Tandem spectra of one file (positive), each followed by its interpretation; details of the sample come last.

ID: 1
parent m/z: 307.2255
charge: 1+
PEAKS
	(149.133 82) [C11H17+]
	(189.127 22)
	(207.140 24)
	(217.142 22)
	(243.212 21)
	(253.198 117) [C19H25+ loss of 3 H2O]
	(271.207 263) [C19H27O+ loss of 2 H2O]
	(289.218 999) [C19H29O2+ loss of H2O]
	(307.225 102) [precursor]
//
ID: C19H31O3+; most likely C19H30O3 as [M+H]+. No structure assigned. RT = 1032 s

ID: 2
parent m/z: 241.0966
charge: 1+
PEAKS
	(149.092 10)
	(153.123 11)
	(195.057 14) [C12H7N2O+ loss of C2H6O]
	(199.073 14)
	(211.090 162) [C13H11N2O+ loss of CH2O]
	(213.049 9)
	(223.088 106) [C14H11N2O+ loss of H2O]
	(223.141 18)
	(223.173 24)
	(241.098 999) [precursor]
//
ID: C14H13N2O2+; most likely C14H12N2O2 as [M+H]+. No structure assigned. RT = 956 s.
Chance of each structure for C14H12N2O2 [M+H]+: 3-hydroxy-1-(9H-pyrido[3,4-b]indol-1-yl)propan-1-one, O=C(CCO)c1nccc2c1[nH]c1ccccc12 (in silico): 0.14; none of these: 0.86

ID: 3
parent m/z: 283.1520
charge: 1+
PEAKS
	(133.108 146)
	(189.092 269) [C12H13O2+ loss of C3H10O3]
	(201.130 296) [C14H17O+ loss of CH6O4]
	(205.133 204)
	(219.141 218) [C14H19O2+ loss of CH2O2 + H2O]
	(229.120 311)
	(237.147 142) [C14H21O3+ loss of CH2O2]
	(247.132 300) [C15H19O3+ loss of 2 H2O]
	(265.144 999) [C15H21O4+ loss of H2O]
	(265.208 130)
//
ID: The ion is C15H23O5+. RT = 937 s.
Chance of each structure for C15H22O5 [M+H]+: artemisinin, CC1CCC2C(C)C(=O)OC3OC4(C)CCC1C32OO4: 0.26; none of these: 0.74

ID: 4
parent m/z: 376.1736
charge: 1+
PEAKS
	(91.055 536) [C7H7+]
	(107.049 117) [C7H7O+]
	(129.055 207) [C6H9O3+]
	(147.065 799) [C6H11O4+]
	(251.093 160) [C13H15O5+]
	(253.107 325) [C13H17O5+]
	(341.140 202) [C20H21O5+ loss of H2O + NH3]
	(358.286 111)
	(359.154 999) [C20H23O6+ loss of NH3]
	(376.179 196) [precursor]
//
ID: C20H26NO6+; most likely C20H22O6 as [M+NH4]+. No structure assigned. RT = 1039 s.
Chance of each structure for C20H22O6 [M+NH4]+: OCC(O)C1OC(c2ccccc2)OC2COC(c3ccccc3)OC21: 0.16; OCC1OC(c2ccccc2)OC2COC(c3ccccc3)OC2C1O: 0.06; OCC1OC(c2ccccc2)OCC2OC(c3ccccc3)OC2C1O: 0.05; OC1COC(c2ccccc2)OCC2OC(c3ccccc3)OC2C1O: 0.05; OCC1OC(c2ccccc2)OC2C(CO)OC(c3ccccc3)OC12: 0.04; none of these: 0.64

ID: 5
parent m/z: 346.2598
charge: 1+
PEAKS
	(155.105 201)
	(159.119 118) [C12H15+]
	(171.104 135) [C9H15O3+]
	(195.139 435)
	(256.226 123) [C15H30NO2+ loss of C3H6O3]
	(257.190 106) [C18H25O+ loss of H11NO4]
	(265.234 157)
	(275.199 999) [C18H27O2+ loss of H9NO3]
	(293.207 113)
	(293.218 149)
//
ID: The ion is C18H36NO5+. RT = 960 s

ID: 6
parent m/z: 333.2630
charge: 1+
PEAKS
	(109.102 59) [C8H13+]
	(123.118 31)
	(137.136 40)
	(165.132 32)
	(243.211 74) [C18H27+ loss of H10O5]
	(261.227 191)
	(279.234 999) [C18H31O2+ loss of 3 H2O]
	(297.244 343) [C18H33O3+ loss of 2 H2O]
	(315.229 60)
	(333.268 51) [precursor]
//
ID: C18H37O5+; most likely C18H36O5 as [M+H]+. No structure assigned. Likely class: Fatty Acyls. RT = 971 s

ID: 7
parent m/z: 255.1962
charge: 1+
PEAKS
	(149.133 383) [C11H17+]
	(161.137 124)
	(196.143 150)
	(219.137 139)
	(219.175 433) [C15H23O+ loss of 2 H2O]
	(237.100 284)
	(237.116 131)
	(237.144 136)
	(237.185 999) [C15H25O2+ loss of H2O]
	(255.198 993) [precursor]
//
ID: The ion is C15H27O3+. RT = 957 s.
Chance of each structure for C15H26O3 [M+H]+: 3,4-Dihydroxydihydroagarofuran, CC1(C)OC23CC1CCC2(C)CCC(O)C3(C)O: 0.14; none of these: 0.86

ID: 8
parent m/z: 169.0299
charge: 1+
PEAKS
	(81.073 13)
	(91.052 17)
	(109.011 94) [C6H5S+ loss of C2H4O2]
	(110.018 27)
	(111.041 17)
	(125.042 150) [C7H9S+ loss of CO2]
	(133.097 13)
	(151.022 115) [C8H7OS+ loss of H2O]
	(151.114 54)
	(169.033 999) [precursor]
//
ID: C8H9O2S+; most likely C8H8O2S as [M+H]+. No structure assigned. RT = 961 s.
Chance of each structure for C8H8O2S [M+H]+: 4-methylsulfanylbenzoic acid, CSc1ccc(C(=O)O)cc1: 0.10; 5,6-dihydro-4H-cyclopenta[b]thiophene-2-carboxylic acid, O=C(O)c1cc2c(s1)CCC2: 0.05; none of these: 0.85

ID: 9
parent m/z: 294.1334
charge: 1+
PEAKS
	(136.076 811) [C8H10NO+]
	(158.975 159)
	(165.055 191) [C9H9O3+]
	(182.079 393)
	(202.110 195) [C9H16NO4+ loss of C6H4O]
	(248.129 999) [C14H18NO3+ loss of CH2O2]
	(258.228 110)
	(276.126 114) [C15H18NO4+ loss of H2O]
	(276.151 152)
	(276.196 256)
//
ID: C15H20NO5+; most likely C15H19NO5 as [M+H]+. No structure assigned. Likely class: Carboxylic acids and derivatives. RT = 945 s

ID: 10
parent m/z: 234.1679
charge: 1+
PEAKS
	(69.071 70) [C5H9+]
	(141.091 999) [C8H13O2+ loss of C3H11NO2]
	(145.122 62) [C8H17O2+ loss of C3H7NO2]
	(146.976 34)
	(158.974 113)
	(160.952 58)
	(175.975 36)
	(188.013 54)
	(188.985 334)
	(217.142 703) [C11H21O4+ loss of NH3]
//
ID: C11H24NO4+; most likely C11H20O4 as [M+NH4]+. No structure assigned. Likely class: Carboxylic acids and derivatives. RT = 979 s.
Chance of each structure for C11H20O4 [M+NH4]+: [3-(2-methoxyethoxy)-2,2-dimethylpropyl] prop-2-enoate, C=CC(=O)OCC(C)(C)COCCOC: 0.13; none of these: 0.87

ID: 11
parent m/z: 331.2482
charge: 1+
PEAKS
	(139.114 45) [C9H15O+]
	(165.127 50) [C11H17O+]
	(179.148 46)
	(185.115 92)
	(277.218 376) [C18H29O2+ loss of 3 H2O]
	(278.223 43)
	(295.185 47)
	(295.226 999) [C18H31O3+ loss of 2 H2O]
	(313.183 42)
	(313.235 59)
//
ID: C18H35O5+; most likely C18H34O5 as [M+H]+. No structure assigned. Likely class: Fatty Acyls. RT = 1031 s

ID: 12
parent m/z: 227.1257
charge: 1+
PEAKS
	(135.117 97) [C10H15+ loss of C2H4O4]
	(145.100 37)
	(149.137 30)
	(153.128 60) [C10H17O+ loss of C2H2O3]
	(163.113 193) [C11H15O+ loss of CH2O2 + H2O]
	(177.124 31)
	(181.121 133)
	(199.182 44)
	(209.119 999) [C12H17O3+ loss of H2O]
	(209.149 112)
//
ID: C12H19O4+; most likely C12H18O4 as [M+H]+. No structure assigned. RT = 942 s

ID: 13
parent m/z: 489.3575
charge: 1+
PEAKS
	(151.115 25)
	(279.235 28) [C18H31O2+]
	(327.234 23) [C22H31O2+]
	(333.249 24)
	(425.346 25) [C29H45O2+ loss of CH2O2 + H2O]
	(435.331 132) [C30H43O2+ loss of 3 H2O]
	(453.339 198) [C30H45O3+ loss of 2 H2O]
	(461.360 37) [C29H49O4+ loss of CO]
	(471.349 481) [C30H47O4+ loss of H2O]
	(489.362 999) [precursor]
//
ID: The ion is C30H49O5+. RT = 987 s

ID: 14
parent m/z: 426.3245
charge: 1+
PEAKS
	(169.157 34)
	(319.240 47)
	(337.254 203) [C24H33O+ loss of H11NO4]
	(338.249 121) [C23H32NO+ loss of CH12O4]
	(355.269 906) [C24H35O2+ loss of H9NO3]
	(373.275 999) [C24H37O3+ loss of 2 H2O + NH3]
	(391.291 54) [C24H39O4+ loss of H2O + NH3]
	(409.320 51)
	(412.283 42)
	(426.322 259) [precursor]
//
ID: cholic acid, CC(CCC(=O)O)C1CCC2C3C(O)CC4CC(O)CCC4(C)C3CC(O)C12C or a close isomer (C24H40O5, [M+NH4]+). Likely class: Steroids and steroid derivatives. RT = 1001 s.
Chance of each structure for C24H40O5 [M+NH4]+: cholic acid, CC(CCC(=O)O)C1CCC2C3C(O)CC4CC(O)CCC4(C)C3CC(O)C12C: 0.31; avicholic acid, CC(CCC(=O)O)C1C(O)CC2C3C(O)CC4CC(O)CCC4(C)C3CCC21C: 0.04; none of these: 0.65

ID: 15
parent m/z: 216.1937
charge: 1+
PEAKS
	(83.087 31) [C6H11+]
	(86.098 67) [C5H12N+]
	(121.102 34) [C9H13+ loss of C3H13NO2]
	(132.102 268) [C6H14NO2+ loss of C6H12]
	(163.149 502) [C12H19+ loss of 2 H2O + NH3]
	(170.155 73) [C10H20NO+ loss of C2H6O]
	(181.159 507) [C12H21O+ loss of H2O + NH3]
	(198.187 455) [C12H24NO+ loss of H2O]
	(199.171 144) [C12H23O2+ loss of NH3]
	(216.197 999) [precursor]
//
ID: The ion is C12H26NO2+. RT = 933 s

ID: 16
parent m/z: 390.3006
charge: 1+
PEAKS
	(209.136 50)
	(211.152 37)
	(227.147 53)
	(227.186 22)
	(255.187 27)
	(319.240 174) [C24H31+ loss of H9NO3]
	(336.264 23)
	(337.252 458) [C24H33O+ loss of 2 H2O + NH3]
	(354.279 999) [C24H36NO+ loss of 2 H2O]
	(372.295 172) [C24H38NO2+ loss of H2O]
//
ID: The ion is C24H40NO3+. RT = 1001 s

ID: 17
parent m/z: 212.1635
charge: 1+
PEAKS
	(83.085 32) [C6H11+]
	(121.097 44)
	(149.142 67)
	(166.159 167) [C11H20N+ loss of CH2O2]
	(167.143 37) [C11H19O+ loss of CH3NO]
	(184.171 96) [C11H22NO+ loss of CO]
	(194.118 46)
	(194.154 458) [C12H20NO+ loss of H2O]
	(195.140 62) [C12H19O2+ loss of NH3]
	(212.166 999) [precursor]
//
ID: The ion is C12H22NO2+. RT = 924 s.
Chance of each structure for C12H21NO2 [M+H]+: azacyclotridecane-2,13-dione, O=C1CCCCCCCCCCC(=O)N1: 0.45; 3-heptylpiperidine-2,6-dione, CCCCCCCC1CCC(=O)NC1=O: 0.04; none of these: 0.51

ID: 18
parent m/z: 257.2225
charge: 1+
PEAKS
	(194.190 63) [C13H24N+ loss of CH5NO2]
	(212.203 35)
	(222.187 273) [C14H24NO+ loss of H2O + NH3]
	(240.198 999) [C14H26NO2+ loss of NH3]
	(257.223 372) [precursor]
//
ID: The ion is C14H29N2O2+. Likely class: Fatty Acyls. RT = 950 s.
Chance of each structure for C14H28N2O2 [M+H]+: tetradecanediamide, NC(=O)CCCCCCCCCCCCC(N)=O: 0.24; none of these: 0.76

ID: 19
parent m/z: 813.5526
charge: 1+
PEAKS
	(245.153 57) [C16H21O2+]
	(253.159 38)
	(271.172 152) [C18H23O2+]
	(297.186 31)
	(317.228 89) [C24H29+]
	(335.239 372) [C24H31O+]
	(353.250 999) [C24H33O2+]
	(371.261 479) [C24H35O3+]
	(389.271 344) [C24H37O4+]
	(407.283 24)
//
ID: The ion is C48H77O10+. Likely class: Steroids and steroid derivatives. RT = 1025 s

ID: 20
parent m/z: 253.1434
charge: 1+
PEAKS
	(171.115 243)
	(175.114 253) [C12H15O+ loss of C2H6O3]
	(189.129 662) [C13H17O+ loss of CH2O2 + H2O]
	(197.116 238) [C11H17O3+ loss of C3H4O]
	(207.104 276) [C12H15O3+ loss of C2H6O]
	(207.134 307)
	(217.124 968) [C14H17O2+ loss of 2 H2O]
	(235.136 999) [C14H19O3+ loss of H2O]
	(235.171 613)
	(253.140 505)
//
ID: The ion is C14H21O4+. RT = 921 s.
Chance of each structure for C14H20O4 [M+H]+: CC1CCCCC2C(=O)C=CC(O)C2CC(=O)O1: 0.14; CC1CCC2CC(=O)OC2C2(C)C(=O)CCC12O: 0.06; none of these: 0.80

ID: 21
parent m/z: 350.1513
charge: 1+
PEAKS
	(175.085 61)
	(177.107 62)
	(189.105 92) [C11H13N2O+]
	(205.096 69) [C11H13N2O2+]
	(217.096 91) [C12H13N2O2+]
	(277.141 46)
	(304.141 215)
	(322.156 80) [C19H20N3O2+ loss of CO]
	(332.139 999) [C20H18N3O2+ loss of H2O]
	(350.152 854) [precursor]
//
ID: C20H20N3O3+; most likely C20H19N3O3 as [M+H]+. No structure assigned. RT = 919 s.
Chance of each structure for C20H19N3O3 [M+H]+: O=C1NC(Cc2ccccc2)C(=O)N2C1CC1(O)c3ccccc3NC21: 0.48; O=C1NC(Cc2cn(O)c3ccccc23)C(=O)NC1Cc1ccccc1: 0.05; none of these: 0.47

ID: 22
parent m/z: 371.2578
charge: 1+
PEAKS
	(227.144 23)
	(267.000 89)
	(307.244 32)
	(317.228 94) [C24H29+ loss of 3 H2O]
	(335.240 457) [C24H31O+ loss of 2 H2O]
	(353.250 999) [C24H33O2+ loss of H2O]
	(355.072 139)
	(371.260 811) [precursor]
//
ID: The ion is C24H35O3+. May be an in-source fragment. RT = 1026 s

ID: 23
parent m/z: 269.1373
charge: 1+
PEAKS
	(127.038 57) [C6H7O3+]
	(205.124 94) [C13H17O2+ loss of CH2O2 + H2O]
	(209.117 116) [C12H17O3+ loss of C2H4O2]
	(223.056 50)
	(223.148 48)
	(233.117 162) [C14H17O3+ loss of 2 H2O]
	(233.131 60)
	(237.171 66)
	(251.129 999) [C14H19O4+ loss of H2O]
	(269.141 287) [precursor]
//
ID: C14H21O5+; most likely C14H20O5 as [M+H]+. No structure assigned. RT = 974 s

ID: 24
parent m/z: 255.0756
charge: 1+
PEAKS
	(209.072 290) [C13H9N2O+ loss of CH2O2]
	(227.079 27)
	(237.067 999) [C14H9N2O2+ loss of H2O]
	(237.216 34)
	(255.079 513) [precursor]
//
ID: C14H11N2O3+; most likely C14H10N2O3 as [M+H]+. No structure assigned. RT = 1011 s.
Chance of each structure for C14H10N2O3 [M+H]+: 6-(hydroxymethyl)phenazine-1-carboxylic acid, O=C(O)c1cccc2nc3c(CO)cccc3nc12: 0.23; none of these: 0.77

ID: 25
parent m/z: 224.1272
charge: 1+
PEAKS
	(122.060 51) [C7H8NO+]
	(136.114 507) [C9H14N+ loss of C3H4O3]
	(178.125 999) [C11H16NO+ loss of CH2O2]
	(182.118 492) [C10H16NO2+ loss of C2H2O]
	(182.961 213)
	(196.135 854) [C11H18NO2+ loss of CO]
	(206.113 53)
	(206.121 227)
	(208.034 865)
	(224.128 858) [precursor]
//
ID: The ion is C12H18NO3+. RT = 1018 s

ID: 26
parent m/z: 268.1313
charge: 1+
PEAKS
	(121.068 57)
	(131.051 653) [C9H7O+]
	(136.062 20)
	(207.080 25)
	(250.132 45)
	(268.134 999) [precursor]
//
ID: The ion is C17H18NO2+. Likely class: Cinnamic acids and derivatives. RT = 1017 s

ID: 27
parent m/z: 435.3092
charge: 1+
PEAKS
	(245.154 48) [C16H21O2+]
	(253.161 46)
	(271.171 156)
	(317.229 61) [C24H29+]
	(335.238 254) [C24H31O+]
	(353.250 999) [C24H33O2+ loss of C2H10O3]
	(371.262 585) [C24H35O3+ loss of C2H8O2]
	(389.271 169) [C24H37O4+ loss of C2H6O]
	(427.184 40)
	(427.212 30)
//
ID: C26H43O5+; most likely C26H42O5 as [M+H]+. No structure assigned. RT = 1026 s.
Chance of each structure for C26H42O5 [M+H]+: CCOC(=O)CCC(C)C1CCC2C3C(O)CC4CC(O)CCC4(C)C3CC(=O)C12C (in silico): 0.19; none of these: 0.81

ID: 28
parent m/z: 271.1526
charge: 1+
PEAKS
	(147.116 81) [C11H15+]
	(171.118 670) [C13H15+]
	(183.047 75)
	(189.128 291) [C13H17O+ loss of CH6O4]
	(207.139 999) [C13H19O2+ loss of CH2O2 + H2O]
	(217.123 621) [C14H17O2+ loss of 3 H2O]
	(229.094 117)
	(229.218 154)
	(235.134 792) [C14H19O3+ loss of 2 H2O]
	(253.143 197) [C14H21O4+ loss of H2O]
//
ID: C14H23O5+; most likely C14H22O5 as [M+H]+. No structure assigned. RT = 933 s

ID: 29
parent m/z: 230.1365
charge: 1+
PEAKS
	(72.083 53)
	(86.097 116) [C5H12N+]
	(132.101 135)
	(156.138 115) [C9H18NO+ loss of C2H2O3]
	(160.953 93)
	(184.133 999) [C10H18NO2+ loss of CH2O2]
	(188.986 184)
	(195.142 73)
	(212.130 111) [C11H18NO3+ loss of H2O]
	(230.139 384) [precursor]
//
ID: C11H20NO4+; most likely C11H19NO4 as [M+H]+. No structure assigned. Likely class: Carboxylic acids and derivatives. RT = 983 s

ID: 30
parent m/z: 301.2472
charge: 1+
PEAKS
	(86.098 235) [C5H12N+]
	(188.166 999) [C10H22NO2+]
	(199.179 152) [C11H23N2O+]
	(227.161 21)
	(227.178 116) [C12H23N2O2+ loss of C4H10O]
	(255.197 33)
	(285.045 35)
	(301.248 567) [precursor]
//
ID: C16H33N2O3+; most likely C16H32N2O3 as [M+H]+. No structure assigned. Likely class: Carboxylic acids and derivatives. RT = 937 s.
Chance of each structure for C16H32N2O3 [M+H]+: CCCCOC(=O)C(CC(C)C)NC(=O)C(N)CC(C)C (in silico): 0.10; none of these: 0.90

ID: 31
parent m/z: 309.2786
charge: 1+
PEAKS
	(123.118 146) [C9H15+]
	(135.116 133) [C10H15+]
	(149.133 200) [C11H17+]
	(153.128 130) [C10H17O+]
	(217.198 134)
	(273.186 148)
	(273.258 352) [C20H33+ loss of 2 H2O]
	(291.208 177)
	(291.272 999) [C20H35O+ loss of H2O]
	(309.282 319) [precursor]
//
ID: The ion is C20H37O2+. RT = 1013 s

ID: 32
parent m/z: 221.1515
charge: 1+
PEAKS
	(153.092 70)
	(161.098 96)
	(161.140 65)
	(163.111 93)
	(165.091 183) [C8H14NaO2+ loss of C4H8]
	(175.115 73)
	(175.148 72)
	(193.158 283) [C11H22NaO+ loss of CO]
	(203.141 78) [C12H20NaO+ loss of H2O]
	(221.154 999) [precursor]
//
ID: The ion is C12H22NaO2+. Another ion of the same compound would help confirm this. RT = 985 s

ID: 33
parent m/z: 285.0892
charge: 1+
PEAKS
	(153.996 98) [C6H4NO2S+]
	(171.023 413) [C6H7N2O2S+]
	(183.022 52) [C7H7N2O2S+]
	(203.179 46)
	(239.086 999) [C11H15N2O2S+ loss of CH2O2]
	(249.149 59)
	(249.182 22)
	(267.078 41) [C12H15N2O3S+ loss of H2O]
	(267.134 27)
//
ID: C12H17N2O4S+; most likely C12H16N2O4S as [M+H]+. No structure assigned. Likely class: Carboxylic acids and derivatives. RT = 979 s.
Chance of each structure for C12H16N2O4S [M+H]+: CCC(C)C(NC(=O)c1cc(C(N)=O)cs1)C(=O)O: 0.19; 3-methyl-2-[(2-nitrophenyl)sulfanylamino]pentanoic acid, CCC(C)C(NSc1ccccc1[N+](=O)[O-])C(=O)O: 0.12; none of these: 0.69

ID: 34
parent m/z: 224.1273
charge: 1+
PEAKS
	(141.935 57)
	(164.107 219) [C10H14NO+ loss of C2H4O2]
	(178.100 57)
	(178.124 519) [C11H16NO+ loss of CH2O2]
	(182.118 50) [C10H16NO2+ loss of C2H2O]
	(182.963 296)
	(183.005 69)
	(196.133 827) [C11H18NO2+ loss of CO]
	(208.032 358)
	(224.131 999) [precursor]
//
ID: The ion is C12H18NO3+. RT = 958 s

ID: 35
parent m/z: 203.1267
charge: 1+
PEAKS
	(97.102 49) [C7H13+]
	(125.096 168) [C8H13O+ loss of C2H6O3]
	(135.082 72) [C9H11O+ loss of CH8O3]
	(139.078 46)
	(153.091 64) [C9H13O2+ loss of CH6O2]
	(157.052 368)
	(157.120 40)
	(167.143 42)
	(171.099 34)
	(185.118 999) [C10H17O3+ loss of H2O]
//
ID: C10H19O4+; most likely C10H18O4 as [M+H]+. No structure assigned. RT = 962 s.
Chance of each structure for C10H18O4 [M+H]+: COC(=O)CCCCCCCC(=O)O: 0.34; Sebacic acid, O=C(O)CCCCCCCCC(=O)O: 0.06; none of these: 0.60

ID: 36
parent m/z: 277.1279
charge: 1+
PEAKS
	(145.049 23)
	(157.050 999) [C7H9O4+]
	(185.041 23)
	(202.105 51)
	(203.092 205) [C9H15O5+ loss of C3H6O2]
	(231.093 38)
	(256.845 67)
//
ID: The ion is C12H21O7+. Another ion of the same compound would help confirm this. RT = 962 s

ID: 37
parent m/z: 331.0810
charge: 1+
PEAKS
	(123.115 64)
	(219.029 218) [C11H7O5+]
	(257.082 239) [C15H13O4+ loss of C2H2O3]
	(259.209 148)
	(277.220 584)
	(285.078 999) [C16H13O5+ loss of CH2O2]
	(295.227 474)
	(313.073 618) [C17H13O6+ loss of H2O]
	(313.218 67)
	(313.242 120)
//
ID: The ion is C17H15O7+. RT = 979 s

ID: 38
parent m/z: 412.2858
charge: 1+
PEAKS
	(158.081 25) [C7H12NO3+]
	(209.134 39) [C16H17+]
	(213.167 31) [C16H21+]
	(225.165 19) [C17H21+]
	(227.143 42) [C16H19O+]
	(227.178 26) [C17H23+]
	(241.200 22)
	(319.247 194) [C24H31+ loss of C2H7NO3]
	(337.254 463) [C24H33O+ loss of C2H5NO2]
	(412.287 999) [precursor]
//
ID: The ion is C26H38NO3+. Likely class: Steroids and steroid derivatives. May be an in-source fragment. RT = 998 s

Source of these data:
Instrument: TripleTOF 5600
Sample metadata: method: TripleTOF 5600+ positive, Phenyl-Hexyl nanoLC; treatment: 1 M NaCl (optimal); run type: medium control; material: culture medium
Dataset: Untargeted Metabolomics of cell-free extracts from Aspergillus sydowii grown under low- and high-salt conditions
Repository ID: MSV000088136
